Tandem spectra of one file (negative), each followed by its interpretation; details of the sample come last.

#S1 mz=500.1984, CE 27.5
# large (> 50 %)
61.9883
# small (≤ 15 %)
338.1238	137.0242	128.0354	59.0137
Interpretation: Level 4: C19H34NO14-.
Peak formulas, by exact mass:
  59.0137: C2H3O2-

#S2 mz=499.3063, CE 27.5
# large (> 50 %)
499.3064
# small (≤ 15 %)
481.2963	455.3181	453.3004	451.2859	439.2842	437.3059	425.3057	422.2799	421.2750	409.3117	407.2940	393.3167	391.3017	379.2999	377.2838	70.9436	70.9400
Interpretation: Ion formula C30H43O6-; adduct and structure open. (p = 1.00).
Peak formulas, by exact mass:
  391.3017: C28H39O-
  393.3167: C28H41O-
  409.3117: C28H41O2- (C2H2O4 lost)
  421.2750: C28H37O3- (C2H6O3 lost)
  425.3057: C28H41O3- (C2H2O3 lost)
  437.3059: C29H41O3- (CH2O3 lost)
  451.2859: C29H39O4- (CH4O2 lost)
  453.3004: C29H41O4- (CH2O2 lost)
  455.3181: C29H43O4- (CO2 lost)
  481.2963: C30H41O5- (H2O lost)
  499.3064: precursor

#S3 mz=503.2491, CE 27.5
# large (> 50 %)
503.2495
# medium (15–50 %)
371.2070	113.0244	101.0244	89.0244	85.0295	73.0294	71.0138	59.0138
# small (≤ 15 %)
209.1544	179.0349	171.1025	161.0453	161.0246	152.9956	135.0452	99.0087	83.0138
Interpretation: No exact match. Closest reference: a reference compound, CC1(C)C2CC=C(COC3OC(COC4OCC(O)(CO)C4O)C(O)C(O)C3O)C1C2 ([M-H]- 445.2079), shifted by +58.0419 (+C3H6O). So [M-H]- of C24H40O11. Treat the relationship as a lead only.
Peak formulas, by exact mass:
  59.0138: C2H3O2-
  71.0138: C3H3O2-
  73.0294: C3H5O2-
  83.0138: C4H3O2-
  85.0295: C4H5O2-
  89.0244: C3H5O3-
  99.0087: C4H3O3-
  101.0244: C4H5O3-
  113.0244: C5H5O3-
  161.0453: C6H9O5-
  209.1544: C13H21O2-
  371.2070: C19H31O7-
  503.2495: precursor

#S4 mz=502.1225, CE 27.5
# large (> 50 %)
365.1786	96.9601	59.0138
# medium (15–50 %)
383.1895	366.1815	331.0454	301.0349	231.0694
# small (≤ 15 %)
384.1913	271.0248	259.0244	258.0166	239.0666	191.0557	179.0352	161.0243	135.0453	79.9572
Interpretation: Unassigned.

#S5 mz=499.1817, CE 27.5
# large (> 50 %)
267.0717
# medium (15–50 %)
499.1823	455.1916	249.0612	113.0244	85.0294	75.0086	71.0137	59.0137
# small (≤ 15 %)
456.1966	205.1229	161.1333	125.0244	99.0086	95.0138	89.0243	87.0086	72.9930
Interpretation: C23H31O12-; most likely C23H32O12 as [M-H]-. No structure assigned. (p = 0.98).
Peak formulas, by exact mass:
  59.0137: C2H3O2-
  71.0137: C3H3O2-
  72.9930: C2HO3-
  75.0086: C2H3O3-
  85.0294: C4H5O2-
  87.0086: C3H3O3-
  89.0243: C3H5O3-
  95.0138: C5H3O2-
  99.0086: C4H3O3-
  113.0244: C5H5O3-
  125.0244: C6H5O3-
  161.1333: C12H17-
  205.1229: C13H17O2-
  249.0612: C9H13O8-
  267.0717: C9H15O9-
  499.1823: precursor

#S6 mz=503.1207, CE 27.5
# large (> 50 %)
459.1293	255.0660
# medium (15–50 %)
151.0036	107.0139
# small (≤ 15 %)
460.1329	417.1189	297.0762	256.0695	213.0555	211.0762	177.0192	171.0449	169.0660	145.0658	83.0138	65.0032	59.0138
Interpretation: C24H23O12-; most likely C24H24O12 as [M-H]-. No structure assigned. Likely class: Flavonoids. (p = 0.99).
Peak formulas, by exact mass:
  59.0138: C2H3O2-
  65.0032: C4HO-
  83.0138: C4H3O2-
  177.0192: C9H5O4-
  213.0555: C13H9O3-
  255.0660: C15H11O4-
  459.1293: C23H23O10- (CO2 lost)
Chance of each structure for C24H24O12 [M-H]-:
  O=C(O)CC(=O)OCC1OC(Oc2cc(O)c3c(c2)OC(c2ccccc2)CC3=O)C(O)C(O)C1O (in silico) 0.13
  something else 0.87

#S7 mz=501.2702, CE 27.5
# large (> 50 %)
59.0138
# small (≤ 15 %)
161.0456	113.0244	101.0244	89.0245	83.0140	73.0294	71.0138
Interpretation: C25H41O10- fits the precursor and fragments; [M-H]- of C25H42O10. Structure not assigned.
Peak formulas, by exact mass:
  59.0138: C2H3O2-
  71.0138: C3H3O2-
  73.0294: C3H5O2-
  101.0244: C4H5O3-
  113.0244: C5H5O3-

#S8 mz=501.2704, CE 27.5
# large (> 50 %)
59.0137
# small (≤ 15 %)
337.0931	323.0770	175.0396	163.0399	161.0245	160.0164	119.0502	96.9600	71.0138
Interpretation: Unassigned.

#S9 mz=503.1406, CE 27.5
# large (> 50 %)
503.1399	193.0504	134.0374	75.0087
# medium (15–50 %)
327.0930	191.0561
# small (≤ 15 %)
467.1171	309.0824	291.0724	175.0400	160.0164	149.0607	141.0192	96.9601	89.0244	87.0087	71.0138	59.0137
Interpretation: C21H27O14-; most likely C21H28O14 as [M-H]-. No structure assigned. (p = 0.99).
Peak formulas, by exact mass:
  59.0137: C2H3O2-
  71.0138: C3H3O2-
  75.0087: C2H3O3-
  87.0087: C3H3O3-
  89.0244: C3H5O3-
  134.0374: C8H6O2-•
  141.0192: C6H5O4-
  149.0607: C9H9O2-
  175.0400: C10H7O3-
  191.0561: C7H11O6-
  193.0504: C10H9O4-
  291.0724: C11H15O9-
  309.0824: C11H17O10-
  327.0930: C11H19O11-
  503.1399: precursor
Chance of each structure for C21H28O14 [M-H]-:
  COc1cc(C=CC(=O)OC2COC(OCC(O)C(O)C(O)C(O)C(=O)O)C(O)C2O)ccc1O (in silico) 0.13
  COc1cc(C=CC(=O)OCC2OC(OCC(O)C(O)C(O)C(O)C(=O)O)C(O)C2O)ccc1O (in silico) 0.04
  something else 0.83

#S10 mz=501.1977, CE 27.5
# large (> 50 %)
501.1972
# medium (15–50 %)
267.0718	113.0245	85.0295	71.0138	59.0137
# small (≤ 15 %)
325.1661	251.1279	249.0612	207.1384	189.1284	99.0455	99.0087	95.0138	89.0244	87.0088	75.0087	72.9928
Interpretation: C23H33O12-; most likely C23H34O12 as [M-H]-. No structure assigned. (p = 0.99).
Peak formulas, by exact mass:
  59.0137: C2H3O2-
  71.0138: C3H3O2-
  72.9928: C2HO3-
  75.0087: C2H3O3-
  85.0295: C4H5O2-
  87.0088: C3H3O3-
  89.0244: C3H5O3-
  95.0138: C5H3O2-
  99.0087: C4H3O3-
  99.0455: C5H7O2-
  113.0245: C5H5O3-
  189.1284: C13H17O-
  249.0612: C9H13O8-
  267.0718: C9H15O9-
  325.1661: C17H25O6-
  501.1972: precursor

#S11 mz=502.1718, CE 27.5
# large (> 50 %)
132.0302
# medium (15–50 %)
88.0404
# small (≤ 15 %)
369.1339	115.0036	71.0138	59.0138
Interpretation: Ion formula probably C25H28NO10-. (p = 0.65).
Peak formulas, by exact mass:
  71.0138: C3H3O2-
  88.0404: C3H6NO2-
  115.0036: C4H3O4-
  132.0302: C4H6NO4-
  369.1339: C21H21O6-

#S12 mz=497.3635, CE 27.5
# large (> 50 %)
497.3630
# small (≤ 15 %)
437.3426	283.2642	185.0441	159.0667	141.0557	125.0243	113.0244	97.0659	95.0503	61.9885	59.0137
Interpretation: Ion formula C32H49O4-; adduct and structure open. Likely class: Prenol lipids. (p = 0.94).
Peak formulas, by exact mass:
  59.0137: C2H3O2-
  95.0503: C6H7O-
  97.0659: C6H9O-
  113.0244: C5H5O3-
  125.0243: C6H5O3-
  141.0557: C7H9O3-
  159.0667: C7H11O4-
  283.2642: C18H35O2-
  437.3426: C30H45O2- (C2H4O2 lost)
  497.3630: precursor

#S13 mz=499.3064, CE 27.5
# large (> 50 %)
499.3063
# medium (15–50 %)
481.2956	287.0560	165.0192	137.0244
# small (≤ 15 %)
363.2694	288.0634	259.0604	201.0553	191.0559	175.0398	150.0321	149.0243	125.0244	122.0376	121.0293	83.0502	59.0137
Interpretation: Ion formula C30H43O6-; adduct and structure open. (p = 0.99).
Peak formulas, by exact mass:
  59.0137: C2H3O2-
  83.0502: C5H7O-
  121.0293: C7H5O2-
  122.0376: C7H6O2-•
  125.0244: C6H5O3-
  137.0244: C7H5O3-
  149.0243: C8H5O3-
  150.0321: C8H6O3-•
  165.0192: C8H5O4-
  175.0398: C10H7O3-
  191.0559: C7H11O6-
  201.0553: C12H9O3-
  287.0560: C15H11O6-
  363.2694: C26H35O-
  481.2956: C30H41O5- (H2O lost)
  499.3063: precursor

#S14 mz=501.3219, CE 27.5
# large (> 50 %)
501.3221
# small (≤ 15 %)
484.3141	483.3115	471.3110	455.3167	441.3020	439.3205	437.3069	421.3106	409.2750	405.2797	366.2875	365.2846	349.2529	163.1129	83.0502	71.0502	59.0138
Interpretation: Ion formula C30H45O6-; adduct and structure open. (p = 1.00).
Peak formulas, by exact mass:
  59.0138: C2H3O2-
  71.0502: C4H7O-
  83.0502: C5H7O-
  163.1129: C11H15O-
  365.2846: C26H37O-
  405.2797: C28H37O2- (C2H8O4 lost)
  409.2750: C27H37O3- (C3H8O3 lost)
  421.3106: C29H41O2- (CH4O4 lost)
  437.3069: C29H41O3- (CH2O2 + H2O lost)
  441.3020: C28H41O4- (C2H4O2 lost)
  455.3167: C29H43O4- (CH2O2 lost)
  471.3110: C29H43O5- (CH2O lost)
  483.3115: C30H43O5- (H2O lost)
  501.3221: precursor

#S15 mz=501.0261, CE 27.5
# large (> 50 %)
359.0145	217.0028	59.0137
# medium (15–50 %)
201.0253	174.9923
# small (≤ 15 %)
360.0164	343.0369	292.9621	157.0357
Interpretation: Unassigned.

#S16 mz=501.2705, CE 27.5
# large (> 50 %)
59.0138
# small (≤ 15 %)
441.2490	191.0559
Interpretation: Precursor ion composition C25H41O10-; no structure assigned.
Peak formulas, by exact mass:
  59.0138: C2H3O2-

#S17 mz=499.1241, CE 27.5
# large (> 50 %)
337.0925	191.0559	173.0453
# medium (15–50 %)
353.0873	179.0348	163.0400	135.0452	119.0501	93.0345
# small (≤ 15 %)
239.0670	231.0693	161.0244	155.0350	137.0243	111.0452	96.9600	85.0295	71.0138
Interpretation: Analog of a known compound (COc1ccc(C=CC(=O)OC2C(O)CC(O)(C(=O)O)CC2OC(=O)C=Cc2ccc(O)c(O)c2)cc1O); mass difference -30.0106, -CH2O. So [M-H]- of C25H24O11. The link is tentative.
Peak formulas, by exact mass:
  71.0138: C3H3O2-
  93.0345: C6H5O-
  111.0452: C6H7O2-
  119.0501: C8H7O-
  135.0452: C8H7O2-
  137.0243: C7H5O3-
  155.0350: C7H7O4-
  161.0244: C9H5O3-
  163.0400: C9H7O3-
  173.0453: C7H9O5-
  179.0348: C9H7O4-
  191.0559: C7H11O6-
  337.0925: C16H17O8-
  353.0873: C16H17O9-

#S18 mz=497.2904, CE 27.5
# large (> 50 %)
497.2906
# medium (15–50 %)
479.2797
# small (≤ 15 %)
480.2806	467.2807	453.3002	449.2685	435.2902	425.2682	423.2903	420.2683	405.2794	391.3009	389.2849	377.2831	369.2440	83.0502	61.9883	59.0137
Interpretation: C30H41O6-; most likely C30H42O6 as [M-H]-. No structure assigned. (p = 0.99).
Peak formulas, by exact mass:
  59.0137: C2H3O2-
  83.0502: C5H7O-
  369.2440: C24H33O3-
  389.2849: C28H37O-
  391.3009: C28H39O-
  405.2794: C28H37O2- (C2H4O4 lost)
  423.2903: C28H39O3- (C2H2O3 lost)
  435.2902: C29H39O3- (CH2O3 lost)
  467.2807: C29H39O5- (CH2O lost)
  479.2797: C30H39O5- (H2O lost)
  497.2906: precursor

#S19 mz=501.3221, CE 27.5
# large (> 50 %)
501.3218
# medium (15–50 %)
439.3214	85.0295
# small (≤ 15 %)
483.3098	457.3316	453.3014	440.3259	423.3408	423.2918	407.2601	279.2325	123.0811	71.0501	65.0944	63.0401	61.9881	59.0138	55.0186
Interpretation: Ion formula C30H45O6-; adduct and structure open. (p = 1.00).
Peak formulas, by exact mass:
  59.0138: C2H3O2-
  85.0295: C4H5O2-
  123.0811: C8H11O-
  279.2325: C18H31O2-
  423.2918: C28H39O3- (C2H6O3 lost)
  439.3214: C29H43O3- (CH2O3 lost)
  453.3014: C29H41O4- (CH4O2 lost)
  501.3218: precursor

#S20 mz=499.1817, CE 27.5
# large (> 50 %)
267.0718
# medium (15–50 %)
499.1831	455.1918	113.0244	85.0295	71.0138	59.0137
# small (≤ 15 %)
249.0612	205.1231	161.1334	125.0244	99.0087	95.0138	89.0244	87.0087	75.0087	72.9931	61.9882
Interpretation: C23H31O12-; most likely C23H32O12 as [M-H]-. No structure assigned. (p = 0.99).
Peak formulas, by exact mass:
  59.0137: C2H3O2-
  71.0138: C3H3O2-
  72.9931: C2HO3-
  75.0087: C2H3O3-
  85.0295: C4H5O2-
  87.0087: C3H3O3-
  89.0244: C3H5O3-
  95.0138: C5H3O2-
  99.0087: C4H3O3-
  113.0244: C5H5O3-
  125.0244: C6H5O3-
  161.1334: C12H17-
  205.1231: C13H17O2-
  249.0612: C9H13O8-
  267.0718: C9H15O9-
  455.1918: C22H31O10- (CO2 lost)
  499.1831: precursor

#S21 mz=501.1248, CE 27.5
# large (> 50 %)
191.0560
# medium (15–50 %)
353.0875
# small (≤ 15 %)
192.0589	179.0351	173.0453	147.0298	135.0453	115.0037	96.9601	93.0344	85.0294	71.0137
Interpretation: Ion formula probably C21H25O14-. (p = 0.79).
Peak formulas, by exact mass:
  71.0137: C3H3O2-
  85.0294: C4H5O2-
  115.0037: C4H3O4-
  135.0453: C8H7O2-
  147.0298: C5H7O5-
  173.0453: C7H9O5-
  179.0351: C9H7O4-
  191.0560: C7H11O6-
  353.0875: C16H17O9-

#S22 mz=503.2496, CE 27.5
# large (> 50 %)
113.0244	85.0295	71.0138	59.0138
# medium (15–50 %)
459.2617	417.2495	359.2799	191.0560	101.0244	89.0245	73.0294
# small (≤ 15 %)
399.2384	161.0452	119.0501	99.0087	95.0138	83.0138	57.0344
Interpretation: Ion formula probably C24H39O11-. (p = 0.63).
Peak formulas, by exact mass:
  57.0344: C3H5O-
  59.0138: C2H3O2-
  71.0138: C3H3O2-
  73.0294: C3H5O2-
  83.0138: C4H3O2-
  85.0295: C4H5O2-
  89.0245: C3H5O3-
  95.0138: C5H3O2-
  99.0087: C4H3O3-
  101.0244: C4H5O3-
  113.0244: C5H5O3-
  119.0501: C8H7O-
  161.0452: C6H9O5-
  191.0560: C7H11O6-
  399.2384: C21H35O7-
  417.2495: C21H37O8- (C3H2O3 lost)
  459.2617: C23H39O9- (CO2 lost)

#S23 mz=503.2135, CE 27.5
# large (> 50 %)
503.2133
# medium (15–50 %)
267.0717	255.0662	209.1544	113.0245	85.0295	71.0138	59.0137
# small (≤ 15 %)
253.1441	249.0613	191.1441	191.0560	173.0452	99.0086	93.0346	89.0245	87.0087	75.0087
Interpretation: C23H35O12-; most likely C23H36O12 as [M-H]-. No structure assigned. (p = 0.95).
Peak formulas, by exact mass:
  59.0137: C2H3O2-
  71.0138: C3H3O2-
  75.0087: C2H3O3-
  85.0295: C4H5O2-
  87.0087: C3H3O3-
  89.0245: C3H5O3-
  93.0346: C6H5O-
  99.0086: C4H3O3-
  113.0245: C5H5O3-
  173.0452: C7H9O5-
  191.0560: C7H11O6-
  191.1441: C13H19O-
  209.1544: C13H21O2-
  249.0613: C9H13O8-
  253.1441: C14H21O4-
  255.0662: C15H11O4-
  267.0717: C9H15O9-
  503.2133: precursor

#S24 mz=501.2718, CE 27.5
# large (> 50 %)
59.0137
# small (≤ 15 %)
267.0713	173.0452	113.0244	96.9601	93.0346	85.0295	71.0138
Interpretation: No annotation.

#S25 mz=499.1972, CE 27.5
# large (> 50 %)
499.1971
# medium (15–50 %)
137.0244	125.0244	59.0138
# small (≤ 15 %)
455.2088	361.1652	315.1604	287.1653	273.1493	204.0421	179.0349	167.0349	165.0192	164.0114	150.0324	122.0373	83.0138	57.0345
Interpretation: C27H31O9- fits the precursor and fragments; [M-H]- of C27H32O9. Structure not assigned.
Peak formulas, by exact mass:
  57.0345: C3H5O-
  59.0138: C2H3O2-
  83.0138: C4H3O2-
  122.0373: C7H6O2-•
  125.0244: C6H5O3-
  137.0244: C7H5O3-
  150.0324: C8H6O3-•
  165.0192: C8H5O4-
  167.0349: C8H7O4-
  179.0349: C9H7O4-
  273.1493: C17H21O3-
  287.1653: C18H23O3-
  315.1604: C19H23O4-
  361.1652: C20H25O6-
  455.2088: C26H31O7- (CO2 lost)
  499.1971: precursor

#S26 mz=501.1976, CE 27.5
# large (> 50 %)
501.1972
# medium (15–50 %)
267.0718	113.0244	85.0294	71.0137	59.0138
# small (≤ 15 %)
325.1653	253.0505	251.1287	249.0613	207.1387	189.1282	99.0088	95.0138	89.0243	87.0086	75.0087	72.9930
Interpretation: C23H33O12-; most likely C23H34O12 as [M-H]-. No structure assigned. (p = 0.99).
Peak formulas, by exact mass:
  59.0138: C2H3O2-
  71.0137: C3H3O2-
  72.9930: C2HO3-
  75.0087: C2H3O3-
  85.0294: C4H5O2-
  87.0086: C3H3O3-
  89.0243: C3H5O3-
  95.0138: C5H3O2-
  99.0088: C4H3O3-
  113.0244: C5H5O3-
  189.1282: C13H17O-
  207.1387: C13H19O2-
  249.0613: C9H13O8-
  251.1287: C14H19O4-
  253.0505: C15H9O4-
  267.0718: C9H15O9-
  325.1653: C17H25O6-
  501.1972: precursor

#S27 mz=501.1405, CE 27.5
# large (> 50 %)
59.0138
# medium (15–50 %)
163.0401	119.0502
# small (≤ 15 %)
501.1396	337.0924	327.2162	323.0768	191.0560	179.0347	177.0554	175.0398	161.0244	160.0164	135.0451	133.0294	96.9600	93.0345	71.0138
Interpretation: C25H25O11-; most likely C25H26O11 as [M-H]-. No structure assigned. (p = 0.95).
Peak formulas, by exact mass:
  59.0138: C2H3O2-
  119.0502: C8H7O-
  161.0244: C9H5O3-
  163.0401: C9H7O3-
  175.0398: C10H7O3-
  337.0924: C16H17O8-
  501.1396: precursor

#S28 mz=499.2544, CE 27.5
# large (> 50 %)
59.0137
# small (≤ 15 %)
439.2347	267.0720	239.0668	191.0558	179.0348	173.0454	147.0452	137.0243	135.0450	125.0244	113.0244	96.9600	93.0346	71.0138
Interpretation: Not annotated.

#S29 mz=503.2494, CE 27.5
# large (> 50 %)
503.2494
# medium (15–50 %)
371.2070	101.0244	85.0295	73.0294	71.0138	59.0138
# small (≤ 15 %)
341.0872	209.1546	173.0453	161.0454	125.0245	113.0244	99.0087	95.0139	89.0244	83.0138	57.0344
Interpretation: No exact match. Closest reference: a known compound, CC1(C)C2CC=C(COC3OC(COC4OCC(O)(CO)C4O)C(O)C(O)C3O)C1C2 ([M-H]- 445.2079), shifted by +58.0419 (+C3H6O). Ion C24H39O11-, neutral C24H40O11.
Peak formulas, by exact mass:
  57.0344: C3H5O-
  59.0138: C2H3O2-
  71.0138: C3H3O2-
  73.0294: C3H5O2-
  83.0138: C4H3O2-
  85.0295: C4H5O2-
  89.0244: C3H5O3-
  95.0139: C5H3O2-
  99.0087: C4H3O3-
  101.0244: C4H5O3-
  113.0244: C5H5O3-
  125.0245: C6H5O3-
  161.0454: C6H9O5-
  209.1546: C13H21O2-
  371.2070: C19H31O7-
  503.2494: precursor

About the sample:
Source given for the study: Coffea arabica
MS platform: Q Exactive
Study: Reference metabolome of Coffea arabica, several tissues, redundant spectra removed
